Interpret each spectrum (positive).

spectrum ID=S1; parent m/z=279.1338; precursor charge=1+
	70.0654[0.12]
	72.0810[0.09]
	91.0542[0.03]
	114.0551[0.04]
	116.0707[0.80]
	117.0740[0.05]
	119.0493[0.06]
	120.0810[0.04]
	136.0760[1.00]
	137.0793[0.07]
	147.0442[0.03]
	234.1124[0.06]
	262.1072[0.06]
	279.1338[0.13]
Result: [M+H]+ of tyrosyl-proline (C14H18N2O4); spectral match. NC(Cc1ccc(O)cc1)C(=O)N1CCCC1C(=O)O. (Organic acids and derivatives > Carboxylic acids and derivatives). tR 0.6 min.
Peak assignments: 279.1338 C14H19N2O4+ precursor | 262.1072 C14H16NO4+ loss of NH3 | 234.1124 C13H16NO3+ loss of CH3NO | 147.0442 C9H7O2+ | 136.0760 C8H10NO+ tyrosine immonium | 120.0810 C8H10N+ phenylalanine immonium | 119.0493 C8H7O+ | 116.0707 C5H10NO2+ | 114.0551 C5H8NO2+ | 91.0542 C7H7+ benzyl/tropylium | 72.0810 C4H10N+ | 70.0654 C4H8N+ pyrrolinium (proline/pyrrolidine immonium)

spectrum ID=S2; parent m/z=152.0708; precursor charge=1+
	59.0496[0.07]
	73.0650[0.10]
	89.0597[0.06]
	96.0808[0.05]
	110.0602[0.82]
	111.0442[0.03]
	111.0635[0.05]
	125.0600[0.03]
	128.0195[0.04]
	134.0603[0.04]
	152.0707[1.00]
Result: C8H9NO2, [M+H]+: Acetaminophen or an isomer (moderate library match). CC(=O)Nc1ccc(O)cc1 The spectrum does not separate it from 2-Acetamidophenol (CC(=O)Nc1ccccc1O). Belongs to Phenols. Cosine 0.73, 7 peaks. tR 0.9 min.
Peak assignments: 152.0707 C8H10NO2+ precursor | 134.0603 C8H8NO+ loss of H2O | 111.0442 C6H7O2+ loss of C2H3N | 110.0602 C6H8NO+ loss of C2H2O

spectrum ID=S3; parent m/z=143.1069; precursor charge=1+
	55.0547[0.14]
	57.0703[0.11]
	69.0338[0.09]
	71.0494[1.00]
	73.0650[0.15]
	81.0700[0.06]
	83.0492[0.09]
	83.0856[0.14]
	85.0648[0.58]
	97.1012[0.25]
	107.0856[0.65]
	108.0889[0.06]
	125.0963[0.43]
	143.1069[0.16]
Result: The ion is C8H15O2+. tR 0.9 min.
Peak assignments: 143.1069 C8H15O2+ precursor | 125.0963 C8H13O+ loss of H2O | 107.0856 C8H11+ loss of 2 H2O | 97.1012 C7H13+ loss of CH2O2 | 85.0648 C5H9O+ loss of C3H6O | 83.0856 C6H11+ loss of C2H4O2 | 83.0492 C5H7O+ loss of C3H8O | 81.0700 C6H9+ loss of C2H6O2 | 73.0650 C4H9O+ loss of C4H6O | 71.0494 C4H7O+ loss of C4H8O | 69.0338 C4H5O+ loss of C4H10O | 57.0703 C4H9+ loss of C4H6O2 | 55.0547 C4H7+ loss of C4H8O2

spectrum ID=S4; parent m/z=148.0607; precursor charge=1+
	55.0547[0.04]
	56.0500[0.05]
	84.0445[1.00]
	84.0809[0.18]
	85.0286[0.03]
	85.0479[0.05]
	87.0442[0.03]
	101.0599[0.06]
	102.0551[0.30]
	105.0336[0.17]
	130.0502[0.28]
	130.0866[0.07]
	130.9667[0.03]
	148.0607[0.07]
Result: Tentative: glutamic acid (C5H9NO4, [M+H]+), NC(CCC(=O)O)C(=O)O, or a close isomer. Class: Organic acids and derivatives / Carboxylic acids and derivatives. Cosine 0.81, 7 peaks. tR 0.8 min.
Peak assignments: 148.0607 C5H10NO4+ precursor | 130.0502 C5H8NO3+ loss of H2O | 102.0551 C4H8NO2+ loss of CH2O2 | 85.0286 C4H5O2+ loss of CH5NO2 | 84.0445 C4H6NO+ loss of CH2O2 + H2O | 56.0500 C3H6N+ loss of C2H4O4

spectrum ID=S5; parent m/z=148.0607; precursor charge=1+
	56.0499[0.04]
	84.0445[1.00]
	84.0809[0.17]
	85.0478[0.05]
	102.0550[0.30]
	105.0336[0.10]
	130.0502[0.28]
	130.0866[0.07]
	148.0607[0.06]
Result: Putatively glutamic acid (C5H9NO4, [M+H]+): NC(CCC(=O)O)C(=O)O. Belongs to Organic acids and derivatives > Carboxylic acids and derivatives. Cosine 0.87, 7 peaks. tR 0.7 min.
Peak assignments: 148.0607 C5H10NO4+ precursor | 130.0502 C5H8NO3+ loss of H2O | 102.0550 C4H8NO2+ loss of CH2O2 | 84.0445 C4H6NO+ loss of CH2O2 + H2O | 56.0499 C3H6N+ loss of C2H4O4

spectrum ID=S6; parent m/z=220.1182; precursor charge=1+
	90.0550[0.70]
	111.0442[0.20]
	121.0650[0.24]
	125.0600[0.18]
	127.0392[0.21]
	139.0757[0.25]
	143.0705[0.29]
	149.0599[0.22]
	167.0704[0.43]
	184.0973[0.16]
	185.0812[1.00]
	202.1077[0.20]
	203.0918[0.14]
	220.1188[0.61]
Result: Likely formula C9H17NO5 ([M+H]+, ion C9H18NO5+). tR 0.7 min.
Candidates for C9H17NO5 [M+H]+, with the chance of each: 0.28 pantothenic acid, CC(C)(CO)C(O)C(=O)NCCC(=O)O | 0.72 none of these
Peak assignments: 220.1188 C9H18NO5+ precursor | 203.0918 C9H15O5+ loss of NH3 | 202.1077 C9H16NO4+ loss of H2O | 185.0812 C9H13O4+ loss of H2O + NH3 | 184.0973 C9H14NO3+ loss of 2 H2O | 167.0704 C9H11O3+ loss of 2 H2O + NH3 | 149.0599 C9H9O2+ loss of H9NO3 | 143.0705 C7H11O3+ loss of C2H7NO2 | 139.0757 C8H11O2+ loss of CH7NO3 | 127.0392 C6H7O3+ loss of C3H11NO2 | 125.0600 C7H9O2+ loss of C2H9NO3 | 121.0650 C8H9O+ loss of CH9NO4 | 111.0442 C6H7O2+ | 90.0550 C3H8NO2+

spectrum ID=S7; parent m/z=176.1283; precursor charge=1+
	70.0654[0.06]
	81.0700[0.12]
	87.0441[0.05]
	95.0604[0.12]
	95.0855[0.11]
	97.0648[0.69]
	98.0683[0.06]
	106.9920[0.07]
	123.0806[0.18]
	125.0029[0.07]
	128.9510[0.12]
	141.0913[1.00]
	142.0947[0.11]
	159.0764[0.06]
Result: Likely formula C8H14O3 ([M+NH4]+, ion C8H18NO3+). tR 1.3 min.
Candidates for C8H14O3 [M+NH4]+, with the chance of each: 0.05 5-ethyl-5-[(1R)-1-hydroxyethyl]oxolan-2-one, CCC1(C(C)O)CCC(=O)O1 | 0.05 4-ethyl-5-oxohexanoic acid, CCC(CCC(=O)O)C(C)=O | 0.04 6-(1-hydroxyethyl)-5-methyloxan-2-one, CC(O)C1OC(=O)CCC1C | 0.86 none of these
Peak assignments: 141.0913 C8H13O2+ loss of H2O + NH3 | 123.0806 C8H11O+ loss of 2 H2O + NH3 | 97.0648 C6H9O+ loss of C2H9NO2 | 95.0855 C7H11+ loss of CH7NO3 | 87.0441 C4H7O2+ loss of C4H11NO | 81.0700 C6H9+ loss of C2H9NO3

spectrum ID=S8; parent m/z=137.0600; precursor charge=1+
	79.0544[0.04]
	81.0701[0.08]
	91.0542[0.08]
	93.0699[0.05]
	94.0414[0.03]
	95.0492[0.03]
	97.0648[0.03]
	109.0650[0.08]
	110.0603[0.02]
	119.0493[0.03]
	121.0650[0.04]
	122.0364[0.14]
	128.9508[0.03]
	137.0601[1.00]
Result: The ion is C8H9O2+. Possibly formed in the source. tR 1.0 min.
Peak assignments: 137.0601 C8H9O2+ precursor | 122.0364 C7H6O2+• | 119.0493 C8H7O+ loss of H2O | 109.0650 C7H9O+ loss of CO | 95.0492 C6H7O+ loss of C2H2O | 94.0414 C6H6O+• | 93.0699 C7H9+ loss of CO2 | 91.0542 C7H7+ loss of CH2O2 | 81.0701 C6H9+ loss of C2O2 | 79.0544 C6H7+ loss of C2H2O2

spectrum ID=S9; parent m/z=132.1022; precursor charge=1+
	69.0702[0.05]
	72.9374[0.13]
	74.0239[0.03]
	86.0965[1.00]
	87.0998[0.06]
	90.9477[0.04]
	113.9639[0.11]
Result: The ion is C6H14NO2+. Likely class: Carboxylic acids and derivatives. Possibly formed in the source. tR 1.1 min.
Peak assignments: 86.0965 C5H12N+ loss of CH2O2 | 69.0702 C5H9+ loss of CH5NO2

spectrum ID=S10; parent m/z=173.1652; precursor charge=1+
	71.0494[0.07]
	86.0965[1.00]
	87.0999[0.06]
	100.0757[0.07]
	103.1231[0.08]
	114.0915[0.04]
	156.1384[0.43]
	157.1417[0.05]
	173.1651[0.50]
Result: Likely formula C9H20N2O ([M+H]+, ion C9H21N2O+). Likely class: Carboximidic acids and derivatives. tR 0.5 min.
Candidates for C9H20N2O [M+H]+, with the chance of each: 0.11 N-(5-aminopentyl)butanamide, CCCC(=O)NCCCCCN (in silico) | 0.05 N-(5-aminopentyl)-2-methylpropanamide, CC(C)C(=O)NCCCCCN | 0.84 none of these
Peak assignments: 173.1651 C9H21N2O+ precursor | 156.1384 C9H18NO+ loss of NH3 | 103.1231 C5H15N2+ loss of C4H6O | 100.0757 C5H10NO+ loss of C4H11N | 86.0965 C5H12N+ loss of C4H9NO | 71.0494 C4H7O+

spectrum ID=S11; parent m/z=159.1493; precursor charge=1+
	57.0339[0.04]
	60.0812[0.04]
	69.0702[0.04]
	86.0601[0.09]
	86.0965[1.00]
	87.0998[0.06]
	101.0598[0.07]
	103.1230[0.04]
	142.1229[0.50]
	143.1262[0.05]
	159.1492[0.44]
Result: C8H18N2O, seen as [M+H]+. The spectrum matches C3:0 Cadaverine, CCC(=O)NCCCCCN (MSI level 2). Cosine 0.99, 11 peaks. tR 0.3 min.
Peak assignments: 159.1492 C8H19N2O+ precursor | 142.1229 C8H16NO+ loss of NH3 | 103.1230 C5H15N2+ loss of C3H4O | 86.0965 C5H12N+ loss of C3H7NO | 86.0601 C4H8NO+ loss of C4H11N | 69.0702 C5H9+ loss of C3H10N2O | 60.0812 C3H10N+ loss of C5H9NO | 57.0339 C3H5O+

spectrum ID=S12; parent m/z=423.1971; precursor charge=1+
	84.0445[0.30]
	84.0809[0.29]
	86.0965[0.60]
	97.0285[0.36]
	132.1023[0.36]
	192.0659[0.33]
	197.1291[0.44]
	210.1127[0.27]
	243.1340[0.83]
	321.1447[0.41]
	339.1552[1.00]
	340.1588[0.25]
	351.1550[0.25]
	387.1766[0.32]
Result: Likely formula C17H30N2O10 ([M+H]+, ion C17H31N2O10+). Likely class: Carboxylic acids and derivatives. tR 0.6 min.
Candidates for C17H30N2O10 [M+H]+, with the chance of each: 0.06 CC(C)CC(NC(=O)C(CCC(=O)O)NCC(=O)C(O)C(O)C(O)CO)C(=O)O (in silico) | 0.05 N-Fructosyl isoleucylglutamate, CCC(C)C(NCC1(O)OCC(O)C(O)C1O)C(=O)NC(CCC(=O)O)C(=O)O | 0.89 none of these
Peak assignments: 387.1766 C17H27N2O8+ loss of 2 H2O | 351.1550 C17H23N2O6+ loss of H8O4 | 339.1552 C16H23N2O6+ loss of CH8O4 | 321.1447 C16H21N2O5+ | 243.1340 C11H19N2O4+ | 210.1127 C11H16NO3+ | 197.1291 C10H17N2O2+ | 192.0659 C10H10NO3+ | 132.1023 C6H14NO2+ | 97.0285 C5H5O2+ | 86.0965 C5H12N+ | 84.0809 C5H10N+ | 84.0445 C4H6NO+

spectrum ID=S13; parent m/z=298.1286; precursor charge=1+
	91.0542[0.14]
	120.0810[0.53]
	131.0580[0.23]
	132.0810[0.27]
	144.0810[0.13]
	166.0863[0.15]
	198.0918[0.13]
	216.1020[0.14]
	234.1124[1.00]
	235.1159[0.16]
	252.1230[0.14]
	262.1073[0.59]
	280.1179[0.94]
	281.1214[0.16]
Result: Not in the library, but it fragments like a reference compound (O=CC(NC(Cc1ccccc1)C(=O)O)C(O)C(O)C(O)CO) offset by -30.0106 = -CH2O. So [M+H]+ of C14H19NO6. Treat the relationship as a lead only. tR 0.5 min.
Peak assignments: 280.1179 C14H18NO5+ loss of H2O | 262.1073 C14H16NO4+ loss of 2 H2O | 252.1230 C13H18NO4+ loss of CH2O2 | 234.1124 C13H16NO3+ loss of CH2O2 + H2O | 216.1020 C13H14NO2+ loss of CH6O4 | 198.0918 C13H12NO+ | 166.0863 C9H12NO2+ | 144.0810 C10H10N+ | 132.0810 C9H10N+ | 120.0810 C8H10N+ | 91.0542 C7H7+

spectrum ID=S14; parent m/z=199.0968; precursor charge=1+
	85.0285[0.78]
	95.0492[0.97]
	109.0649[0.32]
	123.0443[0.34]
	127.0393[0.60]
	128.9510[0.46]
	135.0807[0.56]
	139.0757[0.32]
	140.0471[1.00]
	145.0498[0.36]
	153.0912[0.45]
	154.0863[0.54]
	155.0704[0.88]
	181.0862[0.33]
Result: Formula C10H14O4 ([M+H]+), rings plus double bonds: 4. No structure assigned. tR 1.0 min.
Peak assignments: 181.0862 C10H13O3+ loss of H2O | 155.0704 C8H11O3+ loss of C2H4O | 153.0912 C9H13O2+ loss of CH2O2 | 145.0498 C6H9O4+ loss of C4H6 | 140.0471 C7H8O3+• | 139.0757 C8H11O2+ loss of C2H4O2 | 135.0807 C9H11O+ loss of CH2O2 + H2O | 127.0393 C6H7O3+ loss of C4H8O | 123.0443 C7H7O2+ loss of C3H8O2 | 109.0649 C7H9O+ loss of C3H6O3 | 95.0492 C6H7O+ | 85.0285 C4H5O2+

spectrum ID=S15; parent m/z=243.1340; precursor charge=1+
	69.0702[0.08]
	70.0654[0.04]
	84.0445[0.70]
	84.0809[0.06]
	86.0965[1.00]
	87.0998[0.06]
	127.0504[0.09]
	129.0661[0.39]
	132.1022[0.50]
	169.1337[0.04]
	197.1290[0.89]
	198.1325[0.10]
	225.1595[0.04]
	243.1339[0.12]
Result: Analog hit: Pyroglutamylvaline | CC(C)C(NC(=O)C1CCC(=O)N1)C(=O)O | [M+H]+ | delta +14.0157 | +CH2. Likely C11H18N2O4, observed as [M+H]+. Reads as one more CH2 (methylated form or homolog). The scaffold is a hypothesis. Co-elutes with S12, which gives this ion as a fragment: possibly formed in the source. tR 0.6 min.
Peak assignments: 243.1339 C11H19N2O4+ precursor | 197.1290 C10H17N2O2+ loss of CH2O2 | 169.1337 C9H17N2O+ loss of C2H2O3 | 132.1022 C6H14NO2+ | 129.0661 C5H9N2O2+ | 86.0965 C5H12N+ | 84.0809 C5H10N+ | 84.0445 C4H6NO+ | 70.0654 C4H8N+ | 69.0702 C5H9+

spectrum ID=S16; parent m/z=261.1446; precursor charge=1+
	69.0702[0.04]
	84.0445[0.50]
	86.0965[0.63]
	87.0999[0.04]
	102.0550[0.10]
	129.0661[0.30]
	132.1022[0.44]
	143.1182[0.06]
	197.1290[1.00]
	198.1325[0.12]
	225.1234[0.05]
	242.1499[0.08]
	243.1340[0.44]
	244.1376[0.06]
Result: The ion is C11H21N2O5+. Likely class: Carboxylic acids and derivatives. tR 0.6 min.
Peak assignments: 243.1340 C11H19N2O4+ loss of H2O | 225.1234 C11H17N2O3+ loss of 2 H2O | 197.1290 C10H17N2O2+ loss of CH2O2 + H2O | 143.1182 C7H15N2O+ | 132.1022 C6H14NO2+ | 129.0661 C5H9N2O2+ | 102.0550 C4H8NO2+ | 86.0965 C5H12N+ | 84.0445 C4H6NO+

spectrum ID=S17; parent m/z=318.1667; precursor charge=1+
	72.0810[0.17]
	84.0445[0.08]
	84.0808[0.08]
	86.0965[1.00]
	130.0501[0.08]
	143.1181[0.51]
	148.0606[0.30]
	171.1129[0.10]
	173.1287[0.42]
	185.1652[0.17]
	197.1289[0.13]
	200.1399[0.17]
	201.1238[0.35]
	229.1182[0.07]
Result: Likely formula C13H23N3O6 ([M+H]+, ion C13H24N3O6+). Likely class: Polypeptides. tR 0.5 min.
Peak assignments: 229.1182 C10H17N2O4+ loss of C3H7NO2 | 201.1238 C9H17N2O3+ | 200.1399 C9H18N3O2+ | 197.1289 C10H17N2O2+ | 185.1652 C10H21N2O+ | 173.1287 C8H17N2O2+ | 171.1129 C8H15N2O2+ | 148.0606 C5H10NO4+ | 143.1181 C7H15N2O+ | 130.0501 C5H8NO3+ | 86.0965 C5H12N+ | 84.0808 C5H10N+ | 84.0445 C4H6NO+ | 72.0810 C4H10N+

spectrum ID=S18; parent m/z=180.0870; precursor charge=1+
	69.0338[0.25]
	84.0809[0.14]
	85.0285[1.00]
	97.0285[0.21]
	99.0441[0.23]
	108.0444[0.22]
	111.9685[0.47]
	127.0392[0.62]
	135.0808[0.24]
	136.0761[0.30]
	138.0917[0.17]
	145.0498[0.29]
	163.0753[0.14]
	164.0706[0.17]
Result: The ion is C6H14NO5+. tR 0.9 min.
Peak assignments: 145.0498 C6H9O4+ loss of H2O + NH3 | 127.0392 C6H7O3+ loss of 2 H2O + NH3 | 99.0441 C5H7O2+ loss of CH7NO3 | 97.0285 C5H5O2+ loss of CH9NO3 | 85.0285 C4H5O2+ loss of C2H9NO3 | 69.0338 C4H5O+

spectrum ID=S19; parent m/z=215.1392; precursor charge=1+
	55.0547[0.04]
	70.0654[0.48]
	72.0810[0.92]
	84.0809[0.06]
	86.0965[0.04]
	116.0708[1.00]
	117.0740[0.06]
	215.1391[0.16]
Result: Valylproline, C10H18N2O3, [M+H]+, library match (level 2). SMILES CC(C)C(N)C(=O)N1CCCC1C(=O)O. Belongs to Organic acids and derivatives / Carboxylic acids and derivatives. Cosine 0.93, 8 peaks. tR 0.4 min.
Peak assignments: 215.1391 C10H19N2O3+ precursor | 116.0708 C5H10NO2+ loss of C5H9NO | 86.0965 C5H12N+ | 84.0809 C5H10N+ | 72.0810 C4H10N+ valine immonium | 70.0654 C4H8N+ pyrrolinium (proline/pyrrolidine immonium) | 55.0547 C4H7+

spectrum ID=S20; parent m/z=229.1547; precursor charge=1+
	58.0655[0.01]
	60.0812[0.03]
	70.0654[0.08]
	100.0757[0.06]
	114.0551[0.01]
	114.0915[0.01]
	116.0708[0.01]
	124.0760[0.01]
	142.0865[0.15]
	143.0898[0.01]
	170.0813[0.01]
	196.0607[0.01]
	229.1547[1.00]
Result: The ion is C11H21N2O3+. Likely class: Carboxylic acids and derivatives. tR 0.3 min.
Peak assignments: 229.1547 C11H21N2O3+ precursor | 170.0813 C8H12NO3+ loss of C3H9N | 142.0865 C7H12NO2+ loss of C4H9NO | 124.0760 C7H10NO+ | 116.0708 C5H10NO2+ | 114.0915 C6H12NO+ | 114.0551 C5H8NO2+ | 100.0757 C5H10NO+ | 70.0654 C4H8N+ | 60.0812 C3H10N+ | 58.0655 C3H8N+

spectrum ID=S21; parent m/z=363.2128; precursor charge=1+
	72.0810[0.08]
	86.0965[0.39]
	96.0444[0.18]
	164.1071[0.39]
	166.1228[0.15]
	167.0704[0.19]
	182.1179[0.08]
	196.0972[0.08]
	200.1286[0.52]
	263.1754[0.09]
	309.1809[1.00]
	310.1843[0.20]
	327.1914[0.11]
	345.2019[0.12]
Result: Likely formula C16H30N2O7 ([M+H]+, ion C16H31N2O7+). tR 0.9 min.
Peak assignments: 345.2019 C16H29N2O6+ loss of H2O | 327.1914 C16H27N2O5+ loss of 2 H2O | 309.1809 C16H25N2O4+ loss of 3 H2O | 263.1754 C15H23N2O2+ | 200.1286 C10H18NO3+ | 196.0972 C10H14NO3+ | 182.1179 C10H16NO2+ | 167.0704 C9H11O3+ | 166.1228 C10H16NO+ | 164.1071 C10H14NO+ | 96.0444 C5H6NO+ | 86.0965 C5H12N+ | 72.0810 C4H10N+

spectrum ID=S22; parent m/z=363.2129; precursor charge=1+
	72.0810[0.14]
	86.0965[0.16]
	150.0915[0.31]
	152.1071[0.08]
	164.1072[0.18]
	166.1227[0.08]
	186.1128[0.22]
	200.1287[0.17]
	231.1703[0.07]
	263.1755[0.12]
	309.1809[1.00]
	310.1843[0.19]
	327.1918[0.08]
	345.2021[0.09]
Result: Likely formula C16H30N2O7 ([M+H]+, ion C16H31N2O7+). tR 1.2 min.
Peak assignments: 345.2021 C16H29N2O6+ loss of H2O | 327.1918 C16H27N2O5+ loss of 2 H2O | 309.1809 C16H25N2O4+ loss of 3 H2O | 263.1755 C15H23N2O2+ | 231.1703 C11H23N2O3+ | 200.1287 C10H18NO3+ | 186.1128 C9H16NO3+ | 166.1227 C10H16NO+ | 164.1072 C10H14NO+ | 152.1071 C9H14NO+ | 150.0915 C9H12NO+ | 86.0965 C5H12N+ | 72.0810 C4H10N+

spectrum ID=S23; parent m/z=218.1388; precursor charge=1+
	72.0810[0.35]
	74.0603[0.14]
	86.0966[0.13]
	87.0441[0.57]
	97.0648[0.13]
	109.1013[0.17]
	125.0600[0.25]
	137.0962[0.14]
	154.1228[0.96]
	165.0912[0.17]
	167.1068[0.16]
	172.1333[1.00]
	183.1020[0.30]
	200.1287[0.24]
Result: The ion is C10H20NO4+. Likely class: Carboxylic acids and derivatives. tR 1.3 min.
Peak assignments: 200.1287 C10H18NO3+ loss of H2O | 183.1020 C10H15O3+ loss of H2O + NH3 | 172.1333 C9H18NO2+ loss of CH2O2 | 165.0912 C10H13O2+ loss of 2 H2O + NH3 | 154.1228 C9H16NO+ loss of CH2O2 + H2O | 137.0962 C9H13O+ loss of CH7NO3 | 125.0600 C7H9O2+ loss of C3H11NO2 | 109.1013 C8H13+ | 97.0648 C6H9O+ | 87.0441 C4H7O2+ | 86.0966 C5H12N+ | 74.0603 C3H8NO+ | 72.0810 C4H10N+

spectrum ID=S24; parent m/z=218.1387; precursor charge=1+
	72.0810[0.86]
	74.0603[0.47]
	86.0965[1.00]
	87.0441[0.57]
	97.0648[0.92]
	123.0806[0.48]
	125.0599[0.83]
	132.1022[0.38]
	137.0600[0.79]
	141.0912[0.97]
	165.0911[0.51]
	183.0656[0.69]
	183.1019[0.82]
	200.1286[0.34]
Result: The ion is C10H20NO4+. tR 1.1 min.
Peak assignments: 200.1286 C10H18NO3+ loss of H2O | 183.1019 C10H15O3+ loss of H2O + NH3 | 165.0911 C10H13O2+ loss of 2 H2O + NH3 | 141.0912 C8H13O2+ loss of C2H7NO2 | 137.0600 C8H9O2+ loss of C2H11NO2 | 125.0599 C7H9O2+ loss of C3H11NO2 | 123.0806 C8H11O+ loss of C2H9NO3 | 97.0648 C6H9O+ | 87.0441 C4H7O2+

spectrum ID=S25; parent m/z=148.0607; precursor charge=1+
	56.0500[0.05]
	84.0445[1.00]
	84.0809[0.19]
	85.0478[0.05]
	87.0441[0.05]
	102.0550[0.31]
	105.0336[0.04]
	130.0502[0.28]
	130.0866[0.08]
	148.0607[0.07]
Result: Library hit: glutamic acid; C5H9NO4; [M+H]+; NC(CCC(=O)O)C(=O)O. Belongs to Organic acids and derivatives > Carboxylic acids and derivatives. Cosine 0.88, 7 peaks. tR 0.5 min.
Peak assignments: 148.0607 C5H10NO4+ precursor | 130.0502 C5H8NO3+ loss of H2O | 102.0550 C4H8NO2+ loss of CH2O2 | 84.0445 C4H6NO+ loss of CH2O2 + H2O | 56.0500 C3H6N+ loss of C2H4O4

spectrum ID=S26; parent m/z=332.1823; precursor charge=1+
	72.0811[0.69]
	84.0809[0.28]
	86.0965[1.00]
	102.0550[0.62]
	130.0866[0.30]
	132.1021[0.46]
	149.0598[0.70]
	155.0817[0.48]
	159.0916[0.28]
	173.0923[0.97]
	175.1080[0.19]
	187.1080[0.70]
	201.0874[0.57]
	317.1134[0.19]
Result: Likely formula C14H25N3O6 ([M+H]+, ion C14H26N3O6+). tR 1.1 min.
Peak assignments: 201.0874 C8H13N2O4+ | 187.1080 C8H15N2O3+ | 175.1080 C7H15N2O3+ | 173.0923 C7H13N2O3+ | 159.0916 C10H11N2+ | 155.0817 C7H11N2O2+ | 149.0598 C9H9O2+ | 132.1021 C6H14NO2+ | 130.0866 C6H12NO2+ | 102.0550 C4H8NO2+ | 86.0965 C5H12N+ | 84.0809 C5H10N+ | 72.0811 C4H10N+

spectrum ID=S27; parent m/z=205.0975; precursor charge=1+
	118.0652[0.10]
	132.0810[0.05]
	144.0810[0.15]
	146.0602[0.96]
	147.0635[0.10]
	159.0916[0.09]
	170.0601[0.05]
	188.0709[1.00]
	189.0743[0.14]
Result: Neutral formula C11H12N2O2 ([M+H]+); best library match Tryptophan, SMILES NC(Cc1c[nH]c2ccccc12)C(=O)O. Alternative with the same formula: O=C(O)CNCc1c[nH]c2ccccc12. Compound class: Indoles and derivatives. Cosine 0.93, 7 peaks. tR 1.0 min.
Peak assignments: 188.0709 C11H10NO2+ loss of NH3 | 170.0601 C11H8NO+ loss of H2O + NH3 | 159.0916 C10H11N2+ loss of CH2O2 | 146.0602 C9H8NO+ loss of C2H5NO | 144.0810 C10H10N+ loss of CH3NO2 | 132.0810 C9H10N+ loss of C2H3NO2 | 118.0652 C8H8N+ loss of C3H5NO2

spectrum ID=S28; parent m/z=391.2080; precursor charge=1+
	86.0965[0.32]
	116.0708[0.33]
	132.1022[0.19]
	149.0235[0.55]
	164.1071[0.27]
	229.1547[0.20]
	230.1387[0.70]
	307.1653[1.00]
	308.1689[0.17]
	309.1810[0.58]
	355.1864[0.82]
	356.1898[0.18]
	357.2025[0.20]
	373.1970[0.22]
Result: Likely formula C17H30N2O8 ([M+H]+, ion C17H31N2O8+). Likely class: Carboxylic acids and derivatives. tR 1.3 min.
Peak assignments: 373.1970 C17H29N2O7+ loss of H2O | 355.1864 C17H27N2O6+ loss of 2 H2O | 309.1810 C16H25N2O4+ loss of CH6O4 | 307.1653 C16H23N2O4+ loss of CH8O4 | 230.1387 C11H20NO4+ | 229.1547 C11H21N2O3+ | 164.1071 C10H14NO+ | 149.0235 C8H5O3+ | 132.1022 C6H14NO2+ | 116.0708 C5H10NO2+ | 86.0965 C5H12N+

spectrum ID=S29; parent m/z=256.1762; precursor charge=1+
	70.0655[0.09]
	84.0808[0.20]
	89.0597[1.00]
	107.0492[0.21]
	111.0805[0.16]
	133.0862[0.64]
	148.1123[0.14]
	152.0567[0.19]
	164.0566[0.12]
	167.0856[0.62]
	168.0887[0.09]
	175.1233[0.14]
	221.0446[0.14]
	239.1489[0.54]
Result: The ion is C10H26NO6+. tR 1.1 min.
Peak assignments: 239.1489 C10H23O6+ loss of NH3 | 133.0862 C6H13O3+ | 111.0805 C7H11O+ | 107.0492 C7H7O+ | 89.0597 C4H9O2+

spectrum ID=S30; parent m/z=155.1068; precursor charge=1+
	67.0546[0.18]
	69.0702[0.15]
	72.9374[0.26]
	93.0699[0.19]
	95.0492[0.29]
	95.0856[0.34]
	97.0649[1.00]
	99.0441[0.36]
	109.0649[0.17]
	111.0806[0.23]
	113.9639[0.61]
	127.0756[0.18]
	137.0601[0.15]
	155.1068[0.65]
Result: Likely formula C9H14O2 ([M+H]+, ion C9H15O2+). tR 1.3 min.
Candidates for C9H14O2 [M+H]+, with the chance of each: 0.06 4-methyloct-3-ene-2,7-dione, CC(=O)C=C(C)CCC(C)=O | 0.06 3-methyloct-3-ene-2,7-dione, CC(=O)CCC=C(C)C(C)=O | 0.88 none of these
Peak assignments: 155.1068 C9H15O2+ precursor | 127.0756 C7H11O2+ loss of C2H4 | 111.0806 C7H11O+ loss of C2H4O | 109.0649 C7H9O+ loss of C2H6O | 99.0441 C5H7O2+ loss of C4H8 | 97.0649 C6H9O+ loss of C3H6O | 95.0856 C7H11+ loss of C2H4O2 | 95.0492 C6H7O+ loss of C3H8O | 93.0699 C7H9+ loss of C2H6O2 | 69.0702 C5H9+ loss of C4H6O2 | 67.0546 C5H7+ loss of C4H8O2

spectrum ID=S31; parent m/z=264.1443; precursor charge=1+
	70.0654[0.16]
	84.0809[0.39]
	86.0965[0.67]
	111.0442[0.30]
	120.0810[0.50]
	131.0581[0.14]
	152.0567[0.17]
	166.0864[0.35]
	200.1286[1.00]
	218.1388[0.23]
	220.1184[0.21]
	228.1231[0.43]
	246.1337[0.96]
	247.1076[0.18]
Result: Likely formula C11H21NO6 ([M+H]+, ion C11H22NO6+). tR 0.5 min.
Peak assignments: 246.1337 C11H20NO5+ loss of H2O | 228.1231 C11H18NO4+ loss of 2 H2O | 220.1184 C9H18NO5+ loss of C2H4O | 218.1388 C10H20NO4+ loss of CH2O2 | 200.1286 C10H18NO3+ loss of CH2O2 + H2O | 166.0864 C9H12NO2+ loss of C2H10O4 | 120.0810 C8H10N+ | 111.0442 C6H7O2+ | 86.0965 C5H12N+ | 84.0809 C5H10N+ | 70.0654 C4H8N+

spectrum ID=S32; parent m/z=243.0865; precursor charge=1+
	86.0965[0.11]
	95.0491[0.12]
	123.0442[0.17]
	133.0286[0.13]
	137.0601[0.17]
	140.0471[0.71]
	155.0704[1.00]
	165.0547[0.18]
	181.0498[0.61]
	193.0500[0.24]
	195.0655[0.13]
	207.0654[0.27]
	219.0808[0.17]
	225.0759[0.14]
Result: Ion C11H15O6+; neutral C11H14O6, RDBE 5; structure open. tR 1.2 min.
Peak assignments: 225.0759 C11H13O5+ loss of H2O | 207.0654 C11H11O4+ loss of 2 H2O | 195.0655 C10H11O4+ loss of CH4O2 | 193.0500 C10H9O4+ loss of CH6O2 | 181.0498 C9H9O4+ loss of C2H6O2 | 165.0547 C9H9O3+ loss of C2H6O3 | 155.0704 C8H11O3+ loss of C3H4O3 | 140.0471 C7H8O3+• | 137.0601 C8H9O2+ | 133.0286 C8H5O2+ | 123.0442 C7H7O2+ | 95.0491 C6H7O+

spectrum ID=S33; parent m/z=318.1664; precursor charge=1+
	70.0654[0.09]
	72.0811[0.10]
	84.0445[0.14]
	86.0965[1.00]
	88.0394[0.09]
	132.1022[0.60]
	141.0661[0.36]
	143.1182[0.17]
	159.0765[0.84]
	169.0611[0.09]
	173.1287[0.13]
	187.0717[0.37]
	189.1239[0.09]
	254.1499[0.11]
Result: Likely formula C13H23N3O6 ([M+H]+, ion C13H24N3O6+). Likely class: Carboxylic acids and derivatives. tR 1.0 min.
Candidates for C13H23N3O6 [M+H]+, with the chance of each: 0.16 Glu-Gly-Leu, CC(C)CC(NC(=O)CNC(=O)C(N)CCC(=O)O)C(=O)O | 0.08 Glu-Gly-Ile, CCC(C)C(NC(=O)CNC(=O)C(N)CCC(=O)O)C(=O)O | 0.76 none of these
Peak assignments: 254.1499 C12H20N3O3+ loss of CH2O2 + H2O | 189.1239 C8H17N2O3+ | 187.0717 C7H11N2O4+ | 173.1287 C8H17N2O2+ | 169.0611 C7H9N2O3+ | 159.0765 C6H11N2O3+ | 143.1182 C7H15N2O+ | 141.0661 C6H9N2O2+ | 132.1022 C6H14NO2+ | 88.0394 C3H6NO2+ | 86.0965 C5H12N+ | 84.0445 C4H6NO+ | 72.0811 C4H10N+ | 70.0654 C4H8N+

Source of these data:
Source: Homo sapiens
MS platform: Q Exactive
Study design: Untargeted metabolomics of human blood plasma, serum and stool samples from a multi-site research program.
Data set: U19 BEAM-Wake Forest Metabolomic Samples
Tags: Serum, Plasma, Fecal
